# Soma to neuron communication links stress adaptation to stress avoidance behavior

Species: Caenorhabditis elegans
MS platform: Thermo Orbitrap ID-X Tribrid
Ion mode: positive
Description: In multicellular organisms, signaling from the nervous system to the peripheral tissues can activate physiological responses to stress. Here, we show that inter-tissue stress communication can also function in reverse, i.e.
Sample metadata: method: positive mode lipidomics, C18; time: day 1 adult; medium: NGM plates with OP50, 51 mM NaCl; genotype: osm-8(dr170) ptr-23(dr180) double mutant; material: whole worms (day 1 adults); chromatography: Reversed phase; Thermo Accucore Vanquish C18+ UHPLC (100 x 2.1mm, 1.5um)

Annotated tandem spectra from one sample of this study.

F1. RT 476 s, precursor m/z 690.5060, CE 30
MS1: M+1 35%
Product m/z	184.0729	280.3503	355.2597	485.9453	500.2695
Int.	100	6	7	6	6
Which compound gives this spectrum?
Lipid: PC 29:1 (C37H72NO8P, [M+H]+).
Fragment ions: 355.2597: C17H40O5P+ | 184.0729: C5H15NO4P+

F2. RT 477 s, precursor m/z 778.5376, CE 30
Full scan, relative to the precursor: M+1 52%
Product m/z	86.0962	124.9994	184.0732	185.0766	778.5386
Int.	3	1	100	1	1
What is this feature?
Likely formula C44H76NO8P ([M+H]+, ion C44H77NO8P+). (p = 0.97).
Fragment ions: 778.5386: C44H77NO8P+ precursor | 184.0732: C5H15NO4P+

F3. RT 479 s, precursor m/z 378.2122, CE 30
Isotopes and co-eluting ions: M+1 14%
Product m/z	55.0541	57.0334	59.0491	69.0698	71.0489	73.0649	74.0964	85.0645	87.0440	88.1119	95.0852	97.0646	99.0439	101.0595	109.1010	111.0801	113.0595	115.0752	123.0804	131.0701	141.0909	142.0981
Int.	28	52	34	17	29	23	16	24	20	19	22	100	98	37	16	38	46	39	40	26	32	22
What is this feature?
The ion is C17H32NO8+. (p = 0.91).
Fragment ions: 141.0909: C8H13O2+ | 131.0701: C6H11O3+ | 123.0804: C8H11O+ | 115.0752: C6H11O2+ | 113.0595: C6H9O2+ | 111.0801: C7H11O+ | 109.1010: C8H13+ | 101.0595: C5H9O2+ | 99.0439: C5H7O2+ | 97.0646: C6H9O+ | 95.0852: C7H11+ | 87.0440: C4H7O2+ | 85.0645: C5H9O+ | 73.0649: C4H9O+ | 71.0489: C4H7O+ | 69.0698: C5H9+ | 59.0491: C3H7O+ | 57.0334: C3H5O+ | 55.0541: C4H7+

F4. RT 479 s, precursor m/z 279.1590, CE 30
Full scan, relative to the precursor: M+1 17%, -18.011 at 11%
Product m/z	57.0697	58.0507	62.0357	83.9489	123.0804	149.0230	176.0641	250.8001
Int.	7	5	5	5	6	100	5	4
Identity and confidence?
Likely formula C16H22O4 ([M+H]+, ion C16H23O4+). (p = 0.90).
Fragment ions: 149.0230: C8H5O3+ | 123.0804: C8H11O+ | 57.0697: C4H9+
Ranked candidates for C16H22O4 [M+H]+: Dibutyl phthalate, CCCCOC(=O)c1ccccc1C(=O)OCCCC 0.30 | Diisobutyl phthalate, CC(C)COC(=O)c1ccccc1C(=O)OCC(C)C 0.07 | other 0.63

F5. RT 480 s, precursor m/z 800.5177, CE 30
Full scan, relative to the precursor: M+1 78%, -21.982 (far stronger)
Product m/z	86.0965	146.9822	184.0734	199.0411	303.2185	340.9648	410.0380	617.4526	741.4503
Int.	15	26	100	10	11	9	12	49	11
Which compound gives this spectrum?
The ion is C44H76NNaO8P+. Likely class: Glycerophospholipids. (p = 0.98).
Fragment ions: 303.2185: C19H29NO2+• | 146.9822: C2H5NaO4P+ | 86.0965: C5H12N+

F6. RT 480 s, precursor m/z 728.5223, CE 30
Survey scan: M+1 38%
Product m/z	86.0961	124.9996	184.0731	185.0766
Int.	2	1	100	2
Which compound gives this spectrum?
[M+H]+ of PC 32:3, C40H74NO8P. (p = 0.97).
Fragment ions: 184.0731: C5H15NO4P+

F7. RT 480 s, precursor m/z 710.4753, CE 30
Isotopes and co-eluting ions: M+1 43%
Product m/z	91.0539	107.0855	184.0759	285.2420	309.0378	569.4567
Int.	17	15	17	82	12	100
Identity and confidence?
The ion is C39H69NO8P+. (p = 1.00).
Fragment ions: 569.4567: C37H61O4+ | 285.2420: C17H33O3+ | 184.0759: C12H10NO+ | 107.0855: C8H11+ | 91.0539: C7H7+

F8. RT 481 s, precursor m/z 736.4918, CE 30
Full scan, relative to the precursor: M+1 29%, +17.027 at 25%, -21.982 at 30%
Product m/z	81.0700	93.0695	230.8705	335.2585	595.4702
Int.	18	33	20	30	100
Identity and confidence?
PE 36:6, C41H70NO8P, [M+H]+; phosphatidylethanolamine by its class-specific fragments.
Fragment ions: 595.4702: C39H63O4+ | 93.0695: C7H9+ | 81.0700: C6H9+

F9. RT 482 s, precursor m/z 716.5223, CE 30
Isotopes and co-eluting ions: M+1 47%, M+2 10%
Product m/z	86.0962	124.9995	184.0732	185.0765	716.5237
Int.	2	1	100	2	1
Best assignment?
Likely formula C39H74NO8P ([M+H]+, ion C39H75NO8P+). (p = 0.97).
Fragment ions: 716.5237: C39H75NO8P+ precursor | 184.0732: C5H15NO4P+

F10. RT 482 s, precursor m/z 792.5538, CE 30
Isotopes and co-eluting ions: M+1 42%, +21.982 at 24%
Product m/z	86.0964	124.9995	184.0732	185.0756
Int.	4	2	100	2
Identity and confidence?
Best ion formula, uncertain: C45H79NO8P+.
Fragment ions: 184.0732: C5H15NO4P+

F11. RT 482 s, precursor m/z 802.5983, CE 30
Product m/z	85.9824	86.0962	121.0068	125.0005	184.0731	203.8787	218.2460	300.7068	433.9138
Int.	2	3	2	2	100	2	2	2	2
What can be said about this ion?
[M+H]+ of PC 36:2;O, C44H84NO9P. (p = 0.92).
Fragment ions: 184.0731: C5H15NO4P+

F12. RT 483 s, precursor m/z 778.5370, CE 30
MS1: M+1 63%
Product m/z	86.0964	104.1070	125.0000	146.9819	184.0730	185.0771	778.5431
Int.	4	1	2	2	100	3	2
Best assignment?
[M+H]+ of PC 36:6, C44H76NO8P (rule-based lipid annotation).
Fragment ions: 778.5431: C44H77NO8P+ precursor | 184.0730: C5H15NO4P+

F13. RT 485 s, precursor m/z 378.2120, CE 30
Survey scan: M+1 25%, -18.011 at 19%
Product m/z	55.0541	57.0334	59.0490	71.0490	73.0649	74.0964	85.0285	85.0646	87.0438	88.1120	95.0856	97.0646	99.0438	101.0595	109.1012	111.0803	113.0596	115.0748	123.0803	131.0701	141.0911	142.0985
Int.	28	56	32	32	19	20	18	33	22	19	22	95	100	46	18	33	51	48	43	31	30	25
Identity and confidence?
The ion is C17H32NO8+. (p = 0.91).
Fragment ions: 141.0911: C8H13O2+ | 131.0701: C6H11O3+ | 123.0803: C8H11O+ | 115.0748: C6H11O2+ | 113.0596: C6H9O2+ | 111.0803: C7H11O+ | 109.1012: C8H13+ | 101.0595: C5H9O2+ | 99.0438: C5H7O2+ | 97.0646: C6H9O+ | 95.0856: C7H11+ | 87.0438: C4H7O2+ | 85.0646: C5H9O+ | 85.0285: C4H5O2+ | 73.0649: C4H9O+ | 71.0490: C4H7O+ | 59.0490: C3H7O+ | 57.0334: C3H5O+ | 55.0541: C4H7+

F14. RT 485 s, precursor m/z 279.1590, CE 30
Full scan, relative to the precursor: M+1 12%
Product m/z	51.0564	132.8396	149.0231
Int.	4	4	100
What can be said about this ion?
The ion is C16H23O4+. (p = 0.94).
Fragment ions: 149.0231: C8H5O3+
Ranked candidates for C16H22O4 [M+H]+: Dibutyl phthalate, CCCCOC(=O)c1ccccc1C(=O)OCCCC 0.26 | Octyl hydrogen phthalate, CCCCCCCCOC(=O)c1ccccc1C(=O)O 0.04 | Diisobutyl phthalate, CC(C)COC(=O)c1ccccc1C(=O)OCC(C)C 0.04 | other 0.66

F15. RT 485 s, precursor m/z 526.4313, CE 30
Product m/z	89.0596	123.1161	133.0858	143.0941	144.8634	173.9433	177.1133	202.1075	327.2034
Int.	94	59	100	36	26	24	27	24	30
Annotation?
The ion is C27H60NO8+. Likely class: Organooxygen compounds. (p = 0.99).
Fragment ions: 202.1075: C9H16NO4+ | 123.1161: C9H15+

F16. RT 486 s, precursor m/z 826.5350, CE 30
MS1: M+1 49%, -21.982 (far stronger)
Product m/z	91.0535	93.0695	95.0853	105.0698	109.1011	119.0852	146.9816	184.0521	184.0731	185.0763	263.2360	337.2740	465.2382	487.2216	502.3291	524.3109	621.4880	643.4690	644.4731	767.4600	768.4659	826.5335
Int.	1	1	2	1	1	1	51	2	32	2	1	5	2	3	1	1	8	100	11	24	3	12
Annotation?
Likely formula C46H78NO8P ([M+Na]+, ion C46H78NNaO8P+). Likely class: Glycerophospholipids. (p = 0.99).
Fragment ions: 826.5335: C46H78NNaO8P+ precursor | 767.4600: C43H69NaO8P+ (C3H9N lost) | 621.4880: C41H65O4+ | 337.2740: C21H37O3+ | 146.9816: C2H5NaO4P+

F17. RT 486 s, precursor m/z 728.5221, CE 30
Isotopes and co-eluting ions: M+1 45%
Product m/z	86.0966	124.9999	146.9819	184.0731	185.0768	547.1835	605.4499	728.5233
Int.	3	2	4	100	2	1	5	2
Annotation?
[M+H]+ of PC 32:3, C40H74NO8P. (p = 0.97).
Fragment ions: 728.5233: C40H75NO8P+ precursor | 184.0731: C5H15NO4P+

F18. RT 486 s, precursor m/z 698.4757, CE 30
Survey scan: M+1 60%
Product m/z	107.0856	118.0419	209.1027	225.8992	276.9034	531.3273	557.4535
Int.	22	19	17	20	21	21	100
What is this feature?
phosphatidylethanolamine; PE 33:4; C38H68NO8P; [M+H]+.
Fragment ions: 107.0856: C8H11+

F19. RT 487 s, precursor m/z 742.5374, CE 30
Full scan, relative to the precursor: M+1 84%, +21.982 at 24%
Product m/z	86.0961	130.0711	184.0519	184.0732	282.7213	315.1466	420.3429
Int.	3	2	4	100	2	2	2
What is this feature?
The ion is C41H77NO8P+. (p = 0.98).
Fragment ions: 184.0732: C5H15NO4P+

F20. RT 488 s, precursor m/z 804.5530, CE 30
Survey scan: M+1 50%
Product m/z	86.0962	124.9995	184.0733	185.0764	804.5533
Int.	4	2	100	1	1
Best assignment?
[M+H]+ of PC 38:7, C46H78NO8P. (p = 1.00).
Fragment ions: 804.5533: C46H79NO8P+ precursor | 184.0733: C5H15NO4P+

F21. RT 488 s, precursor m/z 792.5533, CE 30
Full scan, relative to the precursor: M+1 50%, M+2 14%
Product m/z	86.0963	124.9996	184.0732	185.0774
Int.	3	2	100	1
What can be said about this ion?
Best ion formula, uncertain: C45H79NO8P+.
Fragment ions: 184.0732: C5H15NO4P+

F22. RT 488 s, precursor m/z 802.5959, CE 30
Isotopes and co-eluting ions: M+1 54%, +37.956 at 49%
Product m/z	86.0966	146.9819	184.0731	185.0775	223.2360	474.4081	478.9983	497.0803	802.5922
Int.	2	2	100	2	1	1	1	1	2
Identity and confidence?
[M+H]+ of PC 36:2;O, C44H84NO9P. (p = 0.92).
Fragment ions: 802.5922: C44H85NO9P+ precursor | 184.0731: C5H15NO4P+

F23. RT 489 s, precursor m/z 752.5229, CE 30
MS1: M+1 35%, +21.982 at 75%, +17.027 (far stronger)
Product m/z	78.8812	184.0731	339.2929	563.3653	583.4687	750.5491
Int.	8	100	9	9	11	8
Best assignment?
[M+H]+ of PC 34:5, C42H74NO8P (rule-based lipid annotation).
Fragment ions: 583.4687: C31H68O7P+ | 184.0731: C5H15NO4P+

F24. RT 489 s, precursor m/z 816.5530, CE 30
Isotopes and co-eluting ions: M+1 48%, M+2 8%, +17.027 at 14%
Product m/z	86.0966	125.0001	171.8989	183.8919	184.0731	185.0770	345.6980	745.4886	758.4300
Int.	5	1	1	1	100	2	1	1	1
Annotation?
The ion is C47H79NO8P+. (p = 0.92).
Fragment ions: 184.0731: C5H15NO4P+ | 86.0966: C5H12N+

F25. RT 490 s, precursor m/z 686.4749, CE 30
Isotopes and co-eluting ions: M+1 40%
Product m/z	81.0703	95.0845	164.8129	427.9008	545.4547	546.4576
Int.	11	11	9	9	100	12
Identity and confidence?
Fragments are those of a phosphatidylethanolamine. Mass fits PE 32:3, C37H68NO8P, as [M+H]+.
Fragment ions: 545.4547: C35H61O4+ | 95.0845: C7H11+ | 81.0703: C6H9+
